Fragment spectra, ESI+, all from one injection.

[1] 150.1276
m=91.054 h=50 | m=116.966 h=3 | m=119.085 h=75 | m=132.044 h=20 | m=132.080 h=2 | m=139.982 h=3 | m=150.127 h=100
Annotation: Composition C10H16N+; not identified further. Class: Benzene and substituted derivatives. Retention 1.3 min.
Fragment ions: 91.054 = C7H7+ (C3H9N lost); 119.085 = C9H11+ (CH5N lost); 150.127 = C10H16N+ (precursor)

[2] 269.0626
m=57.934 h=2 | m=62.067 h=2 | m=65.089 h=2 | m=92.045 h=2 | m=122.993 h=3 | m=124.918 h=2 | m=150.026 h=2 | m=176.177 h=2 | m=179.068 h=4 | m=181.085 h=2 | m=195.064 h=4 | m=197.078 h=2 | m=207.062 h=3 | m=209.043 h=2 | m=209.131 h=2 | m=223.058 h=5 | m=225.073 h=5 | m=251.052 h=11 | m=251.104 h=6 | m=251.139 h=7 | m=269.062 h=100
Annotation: C10H14NaO7+; most likely C10H14O7 as [M+Na]+. No structure assigned. Retention 1.1 min.
Fragment ions: 122.993 = C2H3O6+; 179.068 = C8H12NaO3+ (C2H2O4 lost); 195.064 = C10H11O4+ (H3NaO3 lost); 197.078 = C8H14NaO4+ (C2O3 lost); 207.062 = C9H12NaO4+ (CH2O3 lost); 209.043 = C10H9O5+ (H5NaO2 lost); 225.073 = C9H14NaO5+ (CO2 lost); 251.052 = C10H12NaO6+ (H2O lost); 269.062 = C10H14NaO7+ (precursor)

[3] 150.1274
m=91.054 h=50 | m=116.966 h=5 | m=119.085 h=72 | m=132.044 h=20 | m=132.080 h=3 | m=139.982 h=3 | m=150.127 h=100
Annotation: Composition C10H16N+; not identified further. Class: Benzene and substituted derivatives. Retention 1.3 min.
Fragment ions: 91.054 = C7H7+ (C3H9N lost); 119.085 = C9H11+ (CH5N lost); 150.127 = C10H16N+ (precursor)

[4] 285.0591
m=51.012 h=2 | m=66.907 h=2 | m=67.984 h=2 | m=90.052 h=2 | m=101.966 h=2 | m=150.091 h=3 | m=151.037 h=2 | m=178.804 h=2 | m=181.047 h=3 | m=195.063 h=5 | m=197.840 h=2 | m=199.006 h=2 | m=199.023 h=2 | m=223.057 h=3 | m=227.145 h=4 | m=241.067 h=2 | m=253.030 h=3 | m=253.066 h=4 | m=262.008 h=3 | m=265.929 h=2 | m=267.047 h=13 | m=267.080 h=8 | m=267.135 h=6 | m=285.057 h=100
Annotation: Unassigned. Retention 1.3 min.

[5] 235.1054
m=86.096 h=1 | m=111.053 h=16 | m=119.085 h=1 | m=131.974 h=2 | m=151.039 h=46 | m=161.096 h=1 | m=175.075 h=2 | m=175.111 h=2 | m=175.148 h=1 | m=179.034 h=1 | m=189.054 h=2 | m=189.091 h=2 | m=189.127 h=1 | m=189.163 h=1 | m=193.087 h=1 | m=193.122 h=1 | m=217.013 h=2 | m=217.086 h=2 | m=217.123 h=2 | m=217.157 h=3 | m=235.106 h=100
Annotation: No annotation. Retention 1.1 min.

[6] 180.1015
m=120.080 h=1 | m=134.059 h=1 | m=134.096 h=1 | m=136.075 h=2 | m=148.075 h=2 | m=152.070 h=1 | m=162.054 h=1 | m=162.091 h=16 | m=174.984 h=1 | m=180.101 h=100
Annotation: C10H14NO2+; most likely C10H13NO2 as [M+H]+. No structure assigned. Retention 1.3 min.
Fragment ions: 120.080 = C8H10N+ (C2H4O2 lost); 134.096 = C9H12N+ (CH2O2 lost); 136.075 = C8H10NO+ (C2H4O lost); 148.075 = C9H10NO+ (CH4O lost); 152.070 = C8H10NO2+ (C2H4 lost); 162.091 = C10H12NO+ (H2O lost); 180.101 = C10H14NO2+ (precursor)
Possible structures for C10H13NO2 [M+H]+ (probability): fusaric acid, CCCCc1ccc(C(=O)O)nc1 7%; CC(O)=C1CC(=O)C2=C1CCCN2 6%; something else 87%

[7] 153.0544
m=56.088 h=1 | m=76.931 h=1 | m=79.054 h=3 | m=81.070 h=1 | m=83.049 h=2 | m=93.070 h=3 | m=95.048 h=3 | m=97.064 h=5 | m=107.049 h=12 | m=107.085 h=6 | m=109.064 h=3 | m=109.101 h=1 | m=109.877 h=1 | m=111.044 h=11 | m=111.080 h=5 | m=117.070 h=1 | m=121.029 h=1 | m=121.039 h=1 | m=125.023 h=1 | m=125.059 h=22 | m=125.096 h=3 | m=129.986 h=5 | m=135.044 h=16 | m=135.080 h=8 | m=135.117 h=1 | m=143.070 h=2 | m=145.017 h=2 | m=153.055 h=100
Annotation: Composition C8H9O3+; not identified further. Retention 1.1 min.
Fragment ions: 79.054 = C6H7+ (C2H2O3 lost); 81.070 = C6H9+ (C2O3 lost); 83.049 = C5H7O+ (C3H2O2 lost); 95.048 = C6H7O+ (C2H2O2 lost); 97.064 = C6H9O+ (C2O2 lost); 107.049 = C7H7O+ (CH2O2 lost); 109.064 = C7H9O+ (CO2 lost); 111.044 = C6H7O2+ (C2H2O lost); 125.023 = C6H5O3+ (C2H4 lost); 125.059 = C7H9O2+ (CO lost); 135.044 = C8H7O2+ (H2O lost); 153.055 = C8H9O3+ (precursor)

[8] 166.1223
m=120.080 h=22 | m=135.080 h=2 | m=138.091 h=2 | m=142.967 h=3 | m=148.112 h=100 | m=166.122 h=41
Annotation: Composition C10H16NO+; not identified further. Retention 1.4 min.
Fragment ions: 120.080 = C8H10N+ (C2H6O lost); 148.112 = C10H14N+ (H2O lost); 166.122 = C10H16NO+ (precursor)

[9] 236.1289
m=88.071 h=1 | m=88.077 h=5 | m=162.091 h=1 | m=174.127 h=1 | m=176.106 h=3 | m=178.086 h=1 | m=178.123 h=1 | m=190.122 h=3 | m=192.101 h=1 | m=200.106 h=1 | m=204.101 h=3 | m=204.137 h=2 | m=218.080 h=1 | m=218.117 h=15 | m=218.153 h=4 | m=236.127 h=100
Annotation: Not annotated. Retention 0.6 min.

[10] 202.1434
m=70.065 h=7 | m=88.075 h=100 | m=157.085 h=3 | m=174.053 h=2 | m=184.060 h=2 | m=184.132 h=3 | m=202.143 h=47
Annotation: Tentative composition C10H20NO3+. Retention 0.9 min.
Fragment ions: 70.065 = C4H8N+; 88.075 = C4H10NO+; 202.143 = C10H20NO3+ (precursor)

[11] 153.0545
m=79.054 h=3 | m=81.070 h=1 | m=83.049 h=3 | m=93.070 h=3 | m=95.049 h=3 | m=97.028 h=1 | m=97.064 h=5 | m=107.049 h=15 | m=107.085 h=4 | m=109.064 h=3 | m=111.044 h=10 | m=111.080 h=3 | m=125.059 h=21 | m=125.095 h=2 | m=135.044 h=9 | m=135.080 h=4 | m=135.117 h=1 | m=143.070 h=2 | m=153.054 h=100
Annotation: Composition C8H9O3+; not identified further. Retention 1.5 min.
Fragment ions: 79.054 = C6H7+ (C2H2O3 lost); 81.070 = C6H9+ (C2O3 lost); 83.049 = C5H7O+ (C3H2O2 lost); 95.049 = C6H7O+ (C2H2O2 lost); 97.064 = C6H9O+ (C2O2 lost); 107.049 = C7H7O+ (CH2O2 lost); 109.064 = C7H9O+ (CO2 lost); 111.044 = C6H7O2+ (C2H2O lost); 125.059 = C7H9O2+ (CO lost); 135.044 = C8H7O2+ (H2O lost); 153.054 = C8H9O3+ (precursor)

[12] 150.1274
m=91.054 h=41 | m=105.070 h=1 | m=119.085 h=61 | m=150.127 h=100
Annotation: Composition C10H16N+; not identified further. Retention 0.6 min.
Fragment ions: 91.054 = C7H7+ (C3H9N lost); 119.085 = C9H11+ (CH5N lost); 150.127 = C10H16N+ (precursor)

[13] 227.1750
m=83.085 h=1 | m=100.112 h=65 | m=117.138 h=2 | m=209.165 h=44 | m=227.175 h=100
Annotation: Composition C12H23N2O2+; not identified further. Retention 0.7 min.
Fragment ions: 100.112 = C6H14N+; 209.165 = C12H21N2O+ (H2O lost); 227.175 = C12H23N2O2+ (precursor)

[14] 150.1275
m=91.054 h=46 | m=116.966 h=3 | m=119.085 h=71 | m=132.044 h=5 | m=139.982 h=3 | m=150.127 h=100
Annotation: Composition C10H16N+; not identified further. Class: Benzene and substituted derivatives. Retention 1.1 min.
Fragment ions: 91.054 = C7H7+ (C3H9N lost); 119.085 = C9H11+ (CH5N lost); 150.127 = C10H16N+ (precursor)

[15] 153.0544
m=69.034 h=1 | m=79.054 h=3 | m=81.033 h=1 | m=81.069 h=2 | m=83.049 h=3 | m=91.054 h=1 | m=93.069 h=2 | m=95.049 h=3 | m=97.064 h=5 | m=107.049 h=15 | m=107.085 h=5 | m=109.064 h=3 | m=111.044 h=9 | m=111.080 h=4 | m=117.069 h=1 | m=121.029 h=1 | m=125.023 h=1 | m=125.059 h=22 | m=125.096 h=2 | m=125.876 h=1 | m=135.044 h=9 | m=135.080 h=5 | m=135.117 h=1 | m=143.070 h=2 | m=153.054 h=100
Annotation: Composition C8H9O3+; not identified further. Retention 1.4 min.
Fragment ions: 79.054 = C6H7+ (C2H2O3 lost); 81.069 = C6H9+ (C2O3 lost); 83.049 = C5H7O+ (C3H2O2 lost); 95.049 = C6H7O+ (C2H2O2 lost); 97.064 = C6H9O+ (C2O2 lost); 107.049 = C7H7O+ (CH2O2 lost); 109.064 = C7H9O+ (CO2 lost); 111.044 = C6H7O2+ (C2H2O lost); 125.023 = C6H5O3+ (C2H4 lost); 125.059 = C7H9O2+ (CO lost); 135.044 = C8H7O2+ (H2O lost); 153.054 = C8H9O3+ (precursor)

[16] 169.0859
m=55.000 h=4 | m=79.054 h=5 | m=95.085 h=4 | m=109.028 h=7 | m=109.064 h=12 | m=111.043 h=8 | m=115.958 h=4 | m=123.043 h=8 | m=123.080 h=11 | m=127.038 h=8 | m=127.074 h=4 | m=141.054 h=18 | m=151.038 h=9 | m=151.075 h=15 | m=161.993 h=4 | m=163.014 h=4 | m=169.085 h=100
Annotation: C9H13O3+; most likely C9H12O3 as [M+H]+. No structure assigned. Retention 0.3 min.
Fragment ions: 79.054 = C6H7+ (C3H6O3 lost); 95.085 = C7H11+ (C2H2O3 lost); 109.028 = C6H5O2+ (C3H8O lost); 109.064 = C7H9O+ (C2H4O2 lost); 111.043 = C6H7O2+ (C3H6O lost); 123.043 = C7H7O2+ (C2H6O lost); 123.080 = C8H11O+ (CH2O2 lost); 127.038 = C6H7O3+ (C3H6 lost); 127.074 = C7H11O2+ (C2H2O lost); 141.054 = C7H9O3+ (C2H4 lost); 151.075 = C9H11O2+ (H2O lost); 169.085 = C9H13O3+ (precursor)

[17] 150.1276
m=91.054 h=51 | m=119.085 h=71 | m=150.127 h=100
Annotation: Composition C10H16N+; not identified further. Class: Benzene and substituted derivatives. Retention 0.9 min.
Fragment ions: 91.054 = C7H7+ (C3H9N lost); 119.085 = C9H11+ (CH5N lost); 150.127 = C10H16N+ (precursor)

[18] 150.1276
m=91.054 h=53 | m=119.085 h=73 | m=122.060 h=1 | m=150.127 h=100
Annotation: Composition C10H16N+; not identified further. Retention 0.9 min.
Fragment ions: 91.054 = C7H7+ (C3H9N lost); 119.085 = C9H11+ (CH5N lost); 150.127 = C10H16N+ (precursor)

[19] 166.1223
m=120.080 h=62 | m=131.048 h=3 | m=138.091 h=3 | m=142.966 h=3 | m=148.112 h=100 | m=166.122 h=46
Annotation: Composition C10H16NO+; not identified further. Retention 1.3 min.
Fragment ions: 120.080 = C8H10N+ (C2H6O lost); 148.112 = C10H14N+ (H2O lost); 166.122 = C10H16NO+ (precursor)

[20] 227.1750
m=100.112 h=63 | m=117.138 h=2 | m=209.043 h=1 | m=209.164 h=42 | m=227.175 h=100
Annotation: Composition C12H23N2O2+; not identified further. Retention 0.7 min.
Fragment ions: 100.112 = C6H14N+; 209.164 = C12H21N2O+ (H2O lost); 227.175 = C12H23N2O2+ (precursor)

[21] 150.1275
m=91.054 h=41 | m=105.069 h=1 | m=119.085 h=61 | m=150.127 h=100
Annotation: Composition C10H16N+; not identified further. Retention 0.7 min.
Fragment ions: 91.054 = C7H7+ (C3H9N lost); 119.085 = C9H11+ (CH5N lost); 150.127 = C10H16N+ (precursor)

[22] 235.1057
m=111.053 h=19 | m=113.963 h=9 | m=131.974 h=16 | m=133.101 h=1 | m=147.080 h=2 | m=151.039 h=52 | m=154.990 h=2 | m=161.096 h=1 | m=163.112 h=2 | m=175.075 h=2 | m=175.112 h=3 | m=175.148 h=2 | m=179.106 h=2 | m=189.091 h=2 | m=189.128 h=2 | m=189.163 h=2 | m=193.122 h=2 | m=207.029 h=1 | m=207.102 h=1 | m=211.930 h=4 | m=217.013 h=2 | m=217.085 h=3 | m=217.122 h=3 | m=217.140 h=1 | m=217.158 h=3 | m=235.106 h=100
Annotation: No confident match or formula. Retention 0.7 min.

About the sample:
Source given for the study: environmental samples
MS platform: LTQ Orbitrap Elite
Material: sea spray aerosol on filter
Dataset: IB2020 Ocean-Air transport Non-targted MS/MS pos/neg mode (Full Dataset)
